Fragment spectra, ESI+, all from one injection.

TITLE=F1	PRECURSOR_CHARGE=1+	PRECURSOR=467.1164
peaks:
83.9185 (I=19)
179.8972 (I=20)
219.0626 (I=147) C10H12NaO4+
227.0531 (I=83) C8H12NaO6+
242.7646 (I=20)
246.0536 (I=19)
255.0464 (I=22)
271.0426 (I=158) C9H12NaO8+
336.2393 (I=30)
336.2770 (I=53)
381.1172 (I=130) C16H22NaO9+
423.1264 (I=491) C18H24NaO10+
426.9604 (I=21)
467.1165 (I=1000) precursor
Annotation: Likely formula C19H24O12 ([M+Na]+, ion C19H24NaO12+). Likely class: Organooxygen compounds. Eluted at 4.2 min.

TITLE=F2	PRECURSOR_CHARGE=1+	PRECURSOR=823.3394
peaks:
166.0863 (I=484) C9H12NO2+
204.0657 (I=140) C11H10NO3+
273.1229 (I=85) C15H17N2O3+
325.1184 (I=226) C18H17N2O4+
336.2801 (I=110)
341.1151 (I=120) C18H17N2O5+
353.1137 (I=128) C19H17N2O5+
373.1410 (I=95) C19H21N2O6+
385.1403 (I=99) C20H21N2O6+
458.1717 (I=153) C26H24N3O5+
488.1808 (I=93) C27H26N3O6+
506.1923 (I=1000) C27H28N3O7+
538.2192 (I=373) C28H32N3O8+
611.2504 (I=379)
Annotation: Likely formula C41H50N4O14 ([M+H]+, ion C41H51N4O14+). Likely class: Tetrapyrroles and derivatives. Eluted at 5.0 min.

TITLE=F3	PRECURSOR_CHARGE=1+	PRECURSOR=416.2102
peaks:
143.0856 (I=173) C11H11+
157.1012 (I=71) C12H13+
159.1169 (I=145) C12H15+
160.0428 (I=49) C6H10NO2S+
161.0420 (I=51) C10H9S+
199.1482 (I=1000) C15H19+
231.1207 (I=39)
320.1678 (I=68) C18H26NO2S+
380.1898 (I=31)
398.1996 (I=48) C20H32NO5S+
Annotation: Level 4: C20H34NO6S+. Eluted at 4.3 min.

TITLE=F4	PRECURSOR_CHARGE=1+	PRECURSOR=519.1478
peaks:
89.8653 (I=31)
313.0714 (I=27) C17H13O6+
324.0812 (I=53) C13H17NaO8+•
336.2629 (I=70)
336.3048 (I=34)
356.0875 (I=266) C17H17NaO7+•
357.0942 (I=299) C17H18NaO7+
491.8949 (I=34)
519.1476 (I=1000) precursor
Annotation: Likely formula C23H28O12 ([M+Na]+, ion C23H28NaO12+). Eluted at 4.5 min.

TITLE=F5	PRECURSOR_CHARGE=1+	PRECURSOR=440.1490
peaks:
235.1080 (I=94) C12H15N2O3+
259.1084 (I=64) C14H15N2O3+
283.1086 (I=68) C16H15N2O3+
285.1236 (I=234) C16H17N2O3+
301.1182 (I=501) C16H17N2O4+
303.1345 (I=75) C16H19N2O4+
317.1372 (I=316) C16H19N3O4+•
319.1295 (I=146) C16H19N2O5+
336.2781 (I=61)
362.1182 (I=116) C17H20N3O4S+
404.1275 (I=322) C19H22N3O5S+
405.1122 (I=130) C19H21N2O6S+
422.1383 (I=1000) C19H24N3O6S+
423.1222 (I=82) C19H23N2O7S+
Annotation: Likely formula C19H25N3O7S ([M+H]+, ion C19H26N3O7S+). Eluted at 3.7 min.

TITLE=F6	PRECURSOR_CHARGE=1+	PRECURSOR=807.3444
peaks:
166.0864 (I=271) C9H12NO2+
204.0657 (I=303) C11H10NO3+
325.1188 (I=202) C18H17N2O4+
337.1186 (I=505) C19H17N2O4+
357.1438 (I=188) C19H21N2O5+
448.1868 (I=406) C25H26N3O5+
449.1946 (I=278)
450.2039 (I=246) C25H28N3O5+
460.1871 (I=345) C26H26N3O5+
490.1975 (I=621) C27H28N3O6+
522.2234 (I=248) C28H32N3O7+
613.2657 (I=1000)
652.2488 (I=227) C33H38N3O11+
775.3160 (I=228)
Annotation: Likely formula C41H50N4O13 ([M+H]+, ion C41H51N4O13+). Likely class: Tetrapyrroles and derivatives. Eluted at 5.5 min.
Possible structures for C41H50N4O13 [M+H]+ (probability): C=CC1=C(C)C(Cc2[nH]c(C3c4[nH]c(Cc5[nH]c(C=O)c(C)c5CCOC5OC(CO)C(O)C(O)C5O)c(C)c4C(=O)C3C(=O)OC)c(CCC(=O)O)c2C)NC1=O (0.48); something else (0.52)

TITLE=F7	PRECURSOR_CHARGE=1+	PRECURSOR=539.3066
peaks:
81.0705 (I=131) C6H9+
85.0653 (I=104) C5H9O+
95.0860 (I=134) C7H11+
109.1016 (I=104) C8H13+
121.1013 (I=122) C9H13+
123.1170 (I=167) C9H15+
135.1167 (I=152) C10H15+
137.1327 (I=139) C10H17+
219.2109 (I=203) C16H27+
237.2207 (I=300) C16H29O+
255.2322 (I=1000) C16H31O2+
273.2432 (I=139) C16H33O3+
336.2238 (I=99)
336.2639 (I=138)
Annotation: Likely formula C25H46O12 ([M+H]+, ion C25H47O12+). Eluted at 4.8 min.

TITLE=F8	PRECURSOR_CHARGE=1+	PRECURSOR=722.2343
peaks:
126.0554 (I=259) C6H8NO2+
138.0551 (I=889) C7H8NO2+
144.0654 (I=54) C6H10NO3+
168.0657 (I=699) C8H10NO3+
186.0763 (I=419) C8H12NO4+
204.0869 (I=1000) C8H14NO5+
299.8637 (I=46)
366.1395 (I=188) C14H24NO10+
Annotation: The ion is C26H44NO22+. Likely class: Organooxygen compounds. Eluted at 1.8 min.

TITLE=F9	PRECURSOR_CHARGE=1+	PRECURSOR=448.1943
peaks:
259.0914 (I=17)
259.1190 (I=365)
284.1160 (I=31)
301.1411 (I=124)
302.1249 (I=185) C14H16N5O3+
319.1527 (I=31) C14H19N6O3+
336.2629 (I=22)
406.1725 (I=140) C18H24N5O6+
427.0243 (I=13)
430.1834 (I=17) C19H24N7O5+
431.1703 (I=12)
448.1941 (I=1000) precursor
Annotation: Likely formula C19H25N7O6 ([M+H]+, ion C19H26N7O6+). Likely class: Carboxylic acids and derivatives. Eluted at 3.2 min.
Possible structures for C19H25N7O6 [M+H]+ (probability): NC1=NC2NCC(CNc3ccc(C(=O)NC(CCC(=O)O)C(=O)O)cc3)NC2C(=O)N1 (0.57); something else (0.43)

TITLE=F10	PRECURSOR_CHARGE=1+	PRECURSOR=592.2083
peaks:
69.0343 (I=42) C4H5O+
81.0341 (I=64) C5H5O+
85.0290 (I=193) C4H5O2+
97.0287 (I=92) C5H5O2+
109.0289 (I=121) C6H5O2+
127.0392 (I=923) C6H7O3+
145.0497 (I=289) C6H9O4+
169.0495 (I=240) C8H9O4+
187.0603 (I=635) C8H11O5+
205.0708 (I=1000) C8H13O6+
215.0551 (I=213) C9H11O6+
349.1131 (I=392) C14H21O10+
377.1093 (I=45)
395.1198 (I=51) C15H23O12+
Annotation: Likely formula C21H34O18 ([M+NH4]+, ion C21H38NO18+). Likely class: Organooxygen compounds. Eluted at 2.0 min.

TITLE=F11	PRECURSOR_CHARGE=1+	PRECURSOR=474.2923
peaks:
72.0815 (I=213) C4H10N+
84.0811 (I=94) C5H10N+
86.0968 (I=134) C5H12N+
129.1024 (I=154) C6H13N2O+
130.0865 (I=83) C6H12NO2+
147.1132 (I=299) C6H15N2O2+
185.1645 (I=313) C10H21N2O+
196.0840 (I=79) C7H10N5O2+
213.1602 (I=139) C11H21N2O2+
244.1279 (I=93)
262.1398 (I=796) C10H20N3O5+
336.3103 (I=95)
375.2234 (I=213) C16H31N4O6+
474.2924 (I=1000) precursor
Annotation: Likely formula C21H39N5O7 ([M+H]+, ion C21H40N5O7+). Likely class: Polypeptides. Eluted at 1.9 min.

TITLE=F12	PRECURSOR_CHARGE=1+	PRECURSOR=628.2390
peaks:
121.0648 (I=156) C8H9O+
149.0602 (I=40) C9H9O2+
151.0764 (I=79) C9H11O2+
163.0762 (I=77) C10H11O2+
164.0709 (I=227) C9H10NO2+
185.9805 (I=38)
243.1019 (I=59) C15H15O3+
271.0971 (I=181) C16H15O4+
301.1075 (I=445) C17H17O5+
303.1227 (I=1000) C17H19O5+
329.1015 (I=229) C18H17O6+
466.1870 (I=426) C26H28NO7+
Annotation: Likely formula C32H37NO12 ([M+H]+, ion C32H38NO12+). Eluted at 4.7 min.

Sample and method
Source given for the study: Viridiplantae
Mass spectrometer: Orbitrap Fusion
Setting: botanical garden, adult live plants
Project: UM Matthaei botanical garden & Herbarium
